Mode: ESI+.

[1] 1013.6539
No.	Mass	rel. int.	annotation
1	86.097	18	C5H12N+
2	104.108	100	C5H14NO+
3	105.111	3
4	146.982	17
5	313.273	9
6	459.249	55
7	460.251	6
8	518.323	52
9	519.326	8
10	1013.656	38	C48H100N2NaO14P2+ (precursor)
Annotation: Ion formula C48H100N2NaO14P2+; adduct and structure open. Class: Glycerophospholipids. (p = 0.99). RT 3.9 min.

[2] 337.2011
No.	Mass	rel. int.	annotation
1	57.071	11	C4H9+
2	67.055	12	C5H7+
3	69.034	12	C4H5O+
4	73.029	10	C3H5O2+
5	79.055	20	C6H7+
6	81.071	26	C6H9+
7	85.029	11	C4H5O2+
8	85.065	18	C5H9O+
9	91.055	11	C7H7+
10	93.071	15	C7H9+
11	109.065	17	C7H9O+
12	111.081	29	C7H11O+
13	127.076	13	C7H11O2+
14	133.102	30	C10H13+
15	149.096	100	C10H13O+
16	153.091	21	C9H13O2+
17	171.102	30	C9H15O3+
18	189.112	11	C9H17O4+
Annotation: C19H29O5+; most likely C19H28O5 as [M+H]+. No structure assigned. (p = 0.93). RT 3.8 min.

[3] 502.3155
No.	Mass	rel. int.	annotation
1	57.071	5
2	79.055	4	C6H7+
3	81.071	6
4	85.029	4
5	85.065	12	C5H9O+
6	91.055	13	C7H7+
7	109.065	4	C7H9O+
8	111.081	10
9	127.076	7
10	133.102	100	C10H13+
11	134.105	5
12	147.081	4	C10H11O+
13	149.096	31	C10H13O+
14	153.091	9	C9H13O2+
15	171.102	17	C9H15O3+
16	189.113	20	C9H17O4+
17	337.202	7
18	485.290	9	C29H41O6+ (NH3 lost)
Annotation: Level 3: C29H40O6 | [M+NH4]+ | CCCc1ccc(C2OC(C(O)CO)C3OC(c4ccc(CCC)cc4)OC(CCC)C3O2)cc1 or isomer. Class: Benzene and substituted derivatives. RT 4.0 min.

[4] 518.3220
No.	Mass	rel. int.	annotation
1	60.082	2	C3H10N+
2	71.074	2
3	71.086	3	C5H11+
4	86.097	20	C5H12N+
5	104.108	100	C5H14NO+
6	105.111	3
7	146.982	24	C2H5NaO4P+
8	313.274	12	C19H37O3+
9	459.249	51	C21H41NaO7P+ (C3H9N lost)
10	460.253	7
11	518.323	54	C24H50NNaO7P+ (precursor)
Annotation: Lipid LPC 16:0 (C24H50NO7P, [M+Na]+), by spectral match. Compound class: lysophosphatidylcholine. Co-elutes with scan 1, which gives this ion as a fragment: possibly formed in the source. RT 3.9 min.

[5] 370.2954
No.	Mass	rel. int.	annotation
1	57.071	17	C4H9+
2	71.086	41	C5H11+
3	85.102	29	C6H13+
4	89.060	32
5	91.931	12
6	93.071	11	C7H9+
7	111.045	2
8	121.065	58	C8H9O+
9	122.068	2
10	127.148	3
11	133.086	11
12	139.076	4
13	147.066	2
14	147.080	3
15	165.091	32	C10H13O2+
16	227.128	100	C12H19O4+
17	228.131	9
18	353.266	3
Annotation: C21H40NO4+; most likely C21H36O4 as [M+NH4]+. No structure assigned. Class: Phenol ethers. (p = 0.98). RT 3.8 min.
Structure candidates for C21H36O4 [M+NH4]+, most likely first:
- CCCCCCC(C)(C)c1ccc(OCCOCCOCCO)cc1 (0.30)
- not listed (0.70)

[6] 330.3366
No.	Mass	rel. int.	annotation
1	57.071	3	C4H9+
2	70.066	6
3	71.086	2	C5H11+
4	85.102	1	C6H13+
5	88.076	11
6	91.932	1
7	102.092	3
8	106.087	7
9	312.327	6	C20H42NO+ (H2O lost)
10	330.337	100	C20H44NO2+ (precursor)
Annotation: Ion formula C20H44NO2+; adduct and structure open. (p = 1.00). RT 4.0 min.

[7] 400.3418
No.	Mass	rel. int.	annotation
1	59.061	7
2	60.082	9	C3H10N+
3	71.086	2
4	85.029	100	C4H5O2+
5	88.076	9	C4H10NO+
6	91.933	3
7	95.086	2
8	338.342	11	C22H44NO+ (CH2O3 lost)
9	341.270	4	C20H37O4+ (C3H9N lost)
10	400.342	44	C23H46NO4+ (precursor)
Annotation: Level 3: CAR 16:0 | C23H45NO4 | [M+H]+. RT 4.0 min.

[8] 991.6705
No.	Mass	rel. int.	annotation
1	86.097	22	C5H12N+
2	91.934	3
3	104.108	75	C5H14NO+
4	125.000	10	C2H6O4P+
5	184.074	100	C5H15NO4P+
6	185.077	2
7	313.275	3
8	478.328	6
9	496.340	34	C24H51NO7P+
10	497.345	4
11	507.272	23
12	508.277	4
13	599.440	3
14	991.671	23	C48H101N2O14P2+ (precursor)
Annotation: Ion formula C48H101N2O14P2+; adduct and structure open. Class: Glycerophospholipids. (p = 0.98). RT 3.9 min.

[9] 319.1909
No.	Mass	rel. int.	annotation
1	57.071	7	C4H9+
2	67.055	8	C5H7+
3	88.076	20
4	91.055	21	C7H7+
5	91.930	7
6	95.050	8	C6H7O+
7	105.001	6
8	106.918	6
9	109.102	8	C8H13+
10	111.080	7	C7H11O+
11	133.101	94	C10H13+
12	134.105	6
13	137.097	8	C9H13O+
14	147.081	100	C10H11O+
15	149.097	9	C10H13O+
16	256.264	27
17	257.266	9
18	319.191	27	C19H27O4+ (precursor)
Annotation: Ion formula C19H27O4+; adduct and structure open. Another ion of the same compound would help confirm this. (p = 0.93). RT 3.8 min.

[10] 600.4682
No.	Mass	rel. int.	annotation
1	57.071	12	C4H9+
2	59.061	5
3	71.086	15	C5H11+
4	74.097	5
5	85.102	5	C6H13+
6	89.060	44	C4H9O2+
7	91.933	20
8	114.103	18
9	115.087	3
10	116.082	4
11	116.108	4
12	116.144	100
13	117.092	3
14	117.147	5
15	133.086	23	C6H13O3+
16	177.112	4
17	583.440	11	C30H63O10+ (NH3 lost)
18	600.466	18	C30H66NO10+ (precursor)
Annotation: Ion formula C30H66NO10+; adduct and structure open. (p = 0.97). RT 3.8 min.

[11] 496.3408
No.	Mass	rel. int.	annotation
1	60.082	9	C3H10N+
2	71.074	2
3	71.086	3
4	86.097	32	C5H12N+
5	87.100	9
6	104.108	91	C5H14NO+
7	105.111	25
8	125.000	15	C2H6O4P+
9	184.074	100	C5H15NO4P+
10	185.077	30
11	186.078	8
12	314.277	2
13	479.333	8
14	480.335	3
Annotation: LPC 16:0, C24H50NO7P, [M+H]+; lysophosphatidylcholine by its class-specific fragments. RT 4.0 min.

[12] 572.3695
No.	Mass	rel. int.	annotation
1	59.061	3
2	60.082	4	C3H10N+
3	71.086	3
4	72.082	2
5	86.097	28	C5H12N+
6	88.113	72	C5H14N+
7	91.928	10
8	91.935	9
9	104.108	51	C5H14NO+
10	125.000	10	C2H6O4P+
11	133.101	2
12	184.074	100	C5H15NO4P+
13	185.077	2
14	383.316	8	C23H43O4+
15	554.356	2
16	572.368	21	C30H55NO7P+ (precursor)
Annotation: Fragments are those of a lysophosphatidylcholine. Mass fits LPC 22:4, C30H54NO7P, as [M+H]+. RT 4.0 min.

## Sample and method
Sample origin: Homo sapiens
MS platform: Q-Exactive
Study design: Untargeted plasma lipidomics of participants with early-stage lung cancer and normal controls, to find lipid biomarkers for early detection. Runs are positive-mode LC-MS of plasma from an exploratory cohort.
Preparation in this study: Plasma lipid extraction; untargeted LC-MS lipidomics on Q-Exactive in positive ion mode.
Material: plasma
Method: positive mode LC-MS, Q-Exactive
Clinical group: early-stage lung cancer
Dataset: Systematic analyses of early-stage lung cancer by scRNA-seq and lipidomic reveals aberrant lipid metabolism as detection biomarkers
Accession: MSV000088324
